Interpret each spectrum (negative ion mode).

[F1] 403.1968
59.0137 100 C2H3O2-
97.0657 24 C6H9O-
113.0606 26 C6H9O2-
403.1930 20 precursor
What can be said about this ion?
Ion formula C19H31O9-; adduct and structure open. (p = 0.99). tR 125 s. CE 30.

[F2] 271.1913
59.0139 46 C2H3O2-
87.0090 78 C3H3O3-
141.0561 73 C7H9O3-
183.1035 59 C10H15O3-
183.8249 33
271.1927 100 precursor
Which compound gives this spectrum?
Ion formula C15H27O4-; adduct and structure open. (p = 0.99). tR 132 s. CE 30.

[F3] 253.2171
51.0709 8
95.9757 9
153.1263 9
166.8351 10
209.1555 46 C13H21O2-
253.2162 100 precursor
Which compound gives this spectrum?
Ion formula C16H29O2-; adduct and structure open. (p = 0.92). tR 112 s. CE 30.

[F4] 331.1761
55.9715 8
59.0139 100 C2H3O2-
61.9886 12
71.9801 7
87.0085 10 C3H3O3-
101.0245 8 C4H5O3-
223.9991 9
271.1179 14 C13H19O6-
331.1767 11 precursor
What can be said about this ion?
Ion formula C16H27O7-; adduct and structure open. (p = 0.98). tR 133 s. CE 30.

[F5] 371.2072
59.0138 100 C2H3O2-
87.0092 42 C3H3O3-
125.0621 29
220.7465 26
371.2074 32 precursor
What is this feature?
Ion formula C19H31O7-; adduct and structure open. (p = 0.95). tR 114 s. CE 30.

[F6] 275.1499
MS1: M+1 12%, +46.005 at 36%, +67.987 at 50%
59.0139 61 C2H3O2-
99.0449 37 C5H7O2-
101.0609 32 C5H9O2-
116.0999 29
254.1961 35
275.1505 100 precursor
Identity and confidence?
Ion formula C13H23O6-; adduct and structure open. (p = 0.90). tR 120 s. CE 30.

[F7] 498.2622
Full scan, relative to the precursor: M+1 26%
59.0139 3
140.0117 2
196.0379 4
203.1806 4 C15H23-
214.0486 8 C5H13NO6P-
257.2274 22 C19H29-
301.2172 100 C20H29O2-
302.2211 4
498.2622 4 precursor
What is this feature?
[M-H]- of LPE 20:5, C25H42NO7P (rule-based lipid annotation). Double-bond position and branching are not determined. tR 113 s. CE 30.

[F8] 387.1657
59.0138 100 C2H3O2-
73.0291 16 C3H5O2-
87.0088 15 C3H3O3-
143.0710 21 C7H11O3-
What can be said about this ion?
Ion formula C18H27O9-; adduct and structure open. (p = 0.99). tR 129 s. CE 30.

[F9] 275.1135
59.0138 100 C2H3O2-
73.0294 39 C3H5O2-
132.1403 30
What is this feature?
Ion formula C12H19O7-; adduct and structure open. (p = 0.94). tR 121 s. CE 30.

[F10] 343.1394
59.0139 100 C2H3O2-
87.0089 43 C3H3O3-
97.0651 32 C6H9O-
110.1258 33
329.6896 41
Best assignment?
Ion formula C16H23O8-; adduct and structure open. (p = 0.91). tR 114 s. CE 30.

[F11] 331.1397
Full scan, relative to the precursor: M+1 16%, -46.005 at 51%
57.0345 9 C3H5O-
59.0139 100 C2H3O2-
61.0185 8
61.9884 26
87.0085 10 C3H3O3-
97.0662 8 C6H9O-
271.1206 12
Best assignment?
Ion formula C15H23O8-; adduct and structure open. (p = 0.99). tR 125 s. CE 30.

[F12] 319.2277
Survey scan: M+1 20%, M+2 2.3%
59.0138 41 C2H3O2-
100.8715 11
113.0598 11 C6H9O2-
126.1078 11
143.0737 10
169.0876 9 C9H13O3-
207.1410 22
221.1539 11 C14H21O2-
261.1877 15
301.2179 33 C20H29O2-
319.2276 100 precursor
What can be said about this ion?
Ion formula C20H31O3-; adduct and structure open. (p = 0.96). tR 113 s. CE 30.

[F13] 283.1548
56.9634 51
57.0345 75 C3H5O-
83.0500 100 C5H7O-
Identity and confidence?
Ion formula C15H23O5-; adduct and structure open. (p = 0.99). tR 133 s. CE 30.

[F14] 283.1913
59.0137 29 C2H3O2-
83.0505 57 C5H7O-
171.0470 25
229.8488 27
247.7504 26
283.1930 100 precursor
Best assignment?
Ion formula C16H27O4-; adduct and structure open. (p = 0.95). tR 109 s. CE 30.

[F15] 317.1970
56.0292 14
57.0346 27 C3H5O-
59.0138 100 C2H3O2-
87.0089 18 C3H3O3-
87.0448 17 C4H7O2-
99.0453 53 C5H7O2-
143.0715 20 C7H11O3-
235.9744 25
Best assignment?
Ion formula C16H29O6-; adduct and structure open. (p = 0.99). tR 109 s. CE 30.

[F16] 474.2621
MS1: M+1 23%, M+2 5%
59.0138 4 C2H3O2-
78.9190 3
80.9169 3
196.0375 3
214.0495 3
277.2173 100 C18H29O2-
277.2557 3
Identity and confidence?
Lipid: LPE 18:3 (C23H42NO7P, [M-H]-). tR 119 s. CE 30.

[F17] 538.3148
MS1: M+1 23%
59.0139 12 C2H3O2-
61.9883 12
224.0701 11 C7H15NO5P-
239.2015 100 C15H27O2-
319.2379 8
464.2780 58 C22H43NO7P-
Which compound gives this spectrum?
Ion formula C25H49NO9P-; adduct and structure open. (p = 0.94). tR 109 s. CE 30.

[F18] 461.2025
59.0138 100 C2H3O2-
87.0086 25 C3H3O3-
97.0660 28 C6H9O-
99.0456 29 C5H7O2-
What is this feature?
Ion formula C21H33O11-; adduct and structure open. (p = 0.99). tR 117 s. CE 30.

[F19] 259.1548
59.0139 72 C2H3O2-
87.0085 100 C3H3O3-
99.0451 48 C5H7O2-
143.0716 34 C7H11O3-
232.8459 17
259.1529 43 precursor
Identity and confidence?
Ion formula C13H23O5-; adduct and structure open. (p = 1.00). tR 125 s. CE 30.

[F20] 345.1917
57.0345 32 C3H5O-
59.0139 100 C2H3O2-
87.0085 41 C3H3O3-
113.0608 43 C6H9O2-
128.0164 26
Which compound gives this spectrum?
Ion formula C17H29O7-; adduct and structure open. (p = 0.98). tR 112 s. CE 30.

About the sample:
Sample origin: Caenorhabditis elegans
Acquired on: Thermo Orbitrap ID-X Tribrid
Time: day 1 adult
Material: whole worms (day 1 adults)
Medium: NGM plates with OP50, 51 mM NaCl
Method: negative mode lipidomics, C18
Genotype: wild type
Sample: sample source: C.Elegans tissue
Title: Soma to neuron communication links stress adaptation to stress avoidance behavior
